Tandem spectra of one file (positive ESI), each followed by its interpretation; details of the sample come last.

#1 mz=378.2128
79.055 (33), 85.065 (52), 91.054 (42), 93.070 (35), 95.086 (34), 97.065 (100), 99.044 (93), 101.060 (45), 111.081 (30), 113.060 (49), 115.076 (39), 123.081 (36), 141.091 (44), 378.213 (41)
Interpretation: The ion is C17H32NO8+. Estimated probability 0.95. RT 10.0 min.
Possible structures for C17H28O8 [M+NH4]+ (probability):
C(OCC(COCC1CO1)(COCC1CO1)COCC1CO1)C1CO1, p=0.25
not listed, p=0.75
Fragment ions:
378.213 precursor
141.091 C8H13O2+
123.081 C8H11O+
115.076 C6H11O2+
113.060 C6H9O2+
111.081 C7H11O+
101.060 C5H9O2+
99.044 C5H7O2+
97.065 C6H9O+
95.086 C7H11+
93.070 C7H9+
91.054 C7H7+
85.065 C5H9O+
79.055 C6H7+

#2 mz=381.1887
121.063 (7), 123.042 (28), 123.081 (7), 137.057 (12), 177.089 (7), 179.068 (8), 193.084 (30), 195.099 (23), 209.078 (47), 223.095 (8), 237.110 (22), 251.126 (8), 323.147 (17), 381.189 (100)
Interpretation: Ion C18H30NaO7+, likely [M+Na]+ of C18H30O7; structure open. Estimated probability 0.96. RT 10.8 min.
Fragment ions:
381.189 precursor
323.147 C15H24NaO6+ (loss of C3H6O)
251.126 C12H20NaO4+
237.110 C11H18NaO4+
223.095 C10H16NaO4+
209.078 C9H14NaO4+
195.099 C9H16NaO3+
193.084 C9H14NaO3+
179.068 C8H12NaO3+
177.089 C9H14NaO2+
137.057 C6H10NaO2+
123.081 C8H11O+
123.042 C5H8NaO2+
121.063 C6H10NaO+

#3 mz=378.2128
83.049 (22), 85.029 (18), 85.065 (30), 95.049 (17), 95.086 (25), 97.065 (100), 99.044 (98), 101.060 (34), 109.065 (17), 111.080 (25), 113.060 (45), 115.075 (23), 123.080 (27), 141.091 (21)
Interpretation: The ion is C17H32NO8+. Estimated probability 0.95. RT 9.9 min.
Possible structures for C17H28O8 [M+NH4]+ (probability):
C(OCC(COCC1CO1)(COCC1CO1)COCC1CO1)C1CO1, p=0.25
not listed, p=0.75
Fragment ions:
141.091 C8H13O2+
123.080 C8H11O+
115.075 C6H11O2+
113.060 C6H9O2+
111.080 C7H11O+
109.065 C7H9O+
101.060 C5H9O2+
99.044 C5H7O2+
97.065 C6H9O+
95.086 C7H11+
95.049 C6H7O+
85.065 C5H9O+
85.029 C4H5O2+
83.049 C5H7O+

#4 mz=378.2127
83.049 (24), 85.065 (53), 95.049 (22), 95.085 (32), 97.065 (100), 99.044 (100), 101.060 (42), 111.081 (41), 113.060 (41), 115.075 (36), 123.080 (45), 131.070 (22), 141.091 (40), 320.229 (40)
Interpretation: The ion is C17H32NO8+. Estimated probability 0.95. RT 10.2 min.
Possible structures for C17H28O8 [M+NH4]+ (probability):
C(OCC(COCC1CO1)(COCC1CO1)COCC1CO1)C1CO1, p=0.25
not listed, p=0.75
Fragment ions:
141.091 C8H13O2+
131.070 C6H11O3+
123.080 C8H11O+
115.075 C6H11O2+
113.060 C6H9O2+
111.081 C7H11O+
101.060 C5H9O2+
99.044 C5H7O2+
97.065 C6H9O+
95.085 C7H11+
95.049 C6H7O+
85.065 C5H9O+
83.049 C5H7O+

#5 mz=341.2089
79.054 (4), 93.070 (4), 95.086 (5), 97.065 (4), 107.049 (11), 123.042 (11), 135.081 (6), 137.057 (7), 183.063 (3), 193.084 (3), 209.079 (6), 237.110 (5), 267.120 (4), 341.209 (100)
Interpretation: Ion C20H30NaO3+, likely [M+Na]+ of C20H30O3; structure open. Estimated probability 0.93. RT 10.4 min.
Fragment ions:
341.209 precursor
193.084 C9H14NaO3+
137.057 C6H10NaO2+
135.081 C9H11O+
123.042 C5H8NaO2+
107.049 C7H7O+
97.065 C6H9O+
95.086 C7H11+
93.070 C7H9+
79.054 C6H7+

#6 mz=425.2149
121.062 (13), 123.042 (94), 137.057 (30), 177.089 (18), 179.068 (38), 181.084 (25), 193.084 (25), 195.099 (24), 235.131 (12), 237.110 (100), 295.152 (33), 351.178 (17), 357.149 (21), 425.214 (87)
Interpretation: Ion C20H34NaO8+, likely [M+Na]+ of C20H34O8; structure open. Estimated probability 0.92. RT 10.6 min.
Fragment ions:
425.214 precursor
351.178 C17H28NaO6+ (loss of C3H6O2)
295.152 C14H24NaO5+
237.110 C11H18NaO4+
235.131 C12H20NaO3+
195.099 C9H16NaO3+
193.084 C9H14NaO3+
181.084 C8H14NaO3+
179.068 C8H12NaO3+
177.089 C9H14NaO2+
137.057 C6H10NaO2+
123.042 C5H8NaO2+
121.062 C6H10NaO+

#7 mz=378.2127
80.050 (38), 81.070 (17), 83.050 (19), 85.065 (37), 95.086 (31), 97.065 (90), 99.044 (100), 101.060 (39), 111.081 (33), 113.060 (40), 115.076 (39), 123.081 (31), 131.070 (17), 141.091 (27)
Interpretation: Tentative composition C17H32NO8+. Estimated probability 0.81. RT 9.8 min.
Fragment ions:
141.091 C8H13O2+
131.070 C6H11O3+
123.081 C8H11O+
115.076 C6H11O2+
113.060 C6H9O2+
111.081 C7H11O+
101.060 C5H9O2+
99.044 C5H7O2+
97.065 C6H9O+
95.086 C7H11+
85.065 C5H9O+
83.050 C5H7O+
81.070 C6H9+

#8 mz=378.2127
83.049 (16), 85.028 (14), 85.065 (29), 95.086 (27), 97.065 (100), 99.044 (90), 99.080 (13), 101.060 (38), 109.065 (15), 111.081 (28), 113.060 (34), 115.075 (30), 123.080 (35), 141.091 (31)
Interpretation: The ion is C17H32NO8+. Estimated probability 0.95. RT 10.3 min.
Possible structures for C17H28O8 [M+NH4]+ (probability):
C(OCC(COCC1CO1)(COCC1CO1)COCC1CO1)C1CO1, p=0.25
not listed, p=0.75
Fragment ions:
141.091 C8H13O2+
123.080 C8H11O+
115.075 C6H11O2+
113.060 C6H9O2+
111.081 C7H11O+
109.065 C7H9O+
101.060 C5H9O2+
99.080 C6H11O+
99.044 C5H7O2+
97.065 C6H9O+
95.086 C7H11+
85.065 C5H9O+
85.028 C4H5O2+
83.049 C5H7O+

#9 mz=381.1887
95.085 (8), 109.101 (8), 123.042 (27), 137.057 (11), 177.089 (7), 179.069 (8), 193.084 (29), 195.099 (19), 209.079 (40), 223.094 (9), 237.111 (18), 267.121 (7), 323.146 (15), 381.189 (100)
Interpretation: Ion C18H30NaO7+, likely [M+Na]+ of C18H30O7; structure open. Estimated probability 0.95. RT 10.6 min.
Fragment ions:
381.189 precursor
323.146 C15H24NaO6+ (loss of C3H6O)
267.121 C12H20NaO5+
237.111 C11H18NaO4+
223.094 C10H16NaO4+
209.079 C9H14NaO4+
195.099 C9H16NaO3+
193.084 C9H14NaO3+
179.069 C8H12NaO3+
177.089 C9H14NaO2+
137.057 C6H10NaO2+
123.042 C5H8NaO2+
109.101 C8H13+
95.085 C7H11+

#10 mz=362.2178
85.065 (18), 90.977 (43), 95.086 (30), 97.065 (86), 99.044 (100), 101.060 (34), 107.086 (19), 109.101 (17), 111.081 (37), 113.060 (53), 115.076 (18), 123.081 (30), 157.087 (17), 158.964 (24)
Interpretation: Ion C17H32NO7+, likely [M+NH4]+ of C17H28O7; structure open. Estimated probability 0.93. RT 10.0 min.
Fragment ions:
157.087 C8H13O3+
123.081 C8H11O+
115.076 C6H11O2+
113.060 C6H9O2+
111.081 C7H11O+
109.101 C8H13+
107.086 C8H11+
101.060 C5H9O2+
99.044 C5H7O2+
97.065 C6H9O+
95.086 C7H11+
85.065 C5H9O+

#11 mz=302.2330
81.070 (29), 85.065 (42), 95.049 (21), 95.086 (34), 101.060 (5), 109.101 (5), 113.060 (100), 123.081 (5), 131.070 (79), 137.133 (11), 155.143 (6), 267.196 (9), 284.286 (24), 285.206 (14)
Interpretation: The ion is C16H32NO4+. Estimated probability 1.00. RT 9.8 min.
Fragment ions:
285.206 C16H29O4+ (loss of NH3)
267.196 C16H27O3+ (loss of H2O + NH3)
155.143 C10H19O+
137.133 C10H17+
131.070 C6H11O3+
123.081 C8H11O+
113.060 C6H9O2+
109.101 C8H13+
101.060 C5H9O2+
95.086 C7H11+
95.049 C6H7O+
85.065 C5H9O+
81.070 C6H9+

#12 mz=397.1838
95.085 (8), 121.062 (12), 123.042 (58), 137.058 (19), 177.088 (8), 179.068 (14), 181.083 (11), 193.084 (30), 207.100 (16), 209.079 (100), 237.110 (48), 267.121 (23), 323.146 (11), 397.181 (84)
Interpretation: Ion C18H30NaO8+, likely [M+Na]+ of C18H30O8; structure open. Estimated probability 0.90. RT 10.6 min.
Fragment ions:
397.181 precursor
323.146 C15H24NaO6+ (loss of C3H6O2)
267.121 C12H20NaO5+
237.110 C11H18NaO4+
209.079 C9H14NaO4+
207.100 C10H16NaO3+
193.084 C9H14NaO3+
181.083 C8H14NaO3+
179.068 C8H12NaO3+
177.088 C9H14NaO2+
137.058 C6H10NaO2+
123.042 C5H8NaO2+
121.062 C6H10NaO+
95.085 C7H11+

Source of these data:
Source given for the study: Coral
MS platform: Q Exactive
Project: Coral Organelles
Keywords: Coral, non-targted metabolomics
